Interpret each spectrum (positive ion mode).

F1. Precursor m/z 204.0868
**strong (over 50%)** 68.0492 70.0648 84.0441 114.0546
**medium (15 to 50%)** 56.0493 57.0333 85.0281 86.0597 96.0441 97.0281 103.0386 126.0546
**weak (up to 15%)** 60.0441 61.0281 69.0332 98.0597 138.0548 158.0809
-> The ion is C8H14NO5+. RT 49 s.
Peak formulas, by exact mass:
  56.0493 = C3H6N+
  57.0333 = C3H5O+
  60.0441 = C2H6NO+
  61.0281 = C2H5O2+
  68.0492 = C4H6N+
  69.0332 = C4H5O+
  70.0648 = C4H8N+
  84.0441 = C4H6NO+
  85.0281 = C4H5O2+
  86.0597 = C4H8NO+
  96.0441 = C5H6NO+
  97.0281 = C5H5O2+
  98.0597 = C5H8NO+
  103.0386 = C4H7O3+
  114.0546 = C5H8NO2+ (loss of C3H6O3)
  126.0546 = C6H8NO2+ (loss of C2H6O3)
  138.0548 = C7H8NO2+ (loss of CH6O3)
  158.0809 = C7H12NO3+ (loss of CH2O2)

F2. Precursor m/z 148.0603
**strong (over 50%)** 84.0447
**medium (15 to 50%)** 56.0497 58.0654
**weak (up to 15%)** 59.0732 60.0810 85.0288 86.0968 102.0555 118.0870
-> The ion is C5H10NO4+. RT 49 s.
Peak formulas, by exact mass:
  56.0497 = C3H6N+ (loss of C2H4O4)
  58.0654 = C3H8N+ (loss of C2H2O4)
  84.0447 = C4H6NO+ (loss of CH2O2 + H2O)

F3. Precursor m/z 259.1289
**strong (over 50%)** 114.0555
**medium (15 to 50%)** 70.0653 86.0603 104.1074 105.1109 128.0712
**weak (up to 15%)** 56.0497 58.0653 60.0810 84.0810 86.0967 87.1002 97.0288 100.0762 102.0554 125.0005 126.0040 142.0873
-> The ion is C11H19N2O5+. RT 48 s.
Peak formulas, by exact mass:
  56.0497 = C3H6N+
  58.0653 = C3H8N+
  70.0653 = C4H8N+
  86.0603 = C4H8NO+
  86.0967 = C5H12N+
  97.0288 = C5H5O2+
  100.0762 = C5H10NO+
  102.0554 = C4H8NO2+
  104.1074 = C5H14NO+
  114.0555 = C5H8NO2+
  128.0712 = C6H10NO2+

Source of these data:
Source: Piper
Mass spectrometer: Orbitrap ID-X
Preparation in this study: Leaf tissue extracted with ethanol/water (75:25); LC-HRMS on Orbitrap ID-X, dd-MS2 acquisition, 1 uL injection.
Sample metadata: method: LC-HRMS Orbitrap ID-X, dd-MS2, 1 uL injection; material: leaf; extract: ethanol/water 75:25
Title: Piper Plants LC-HRMS Screening
Keywords: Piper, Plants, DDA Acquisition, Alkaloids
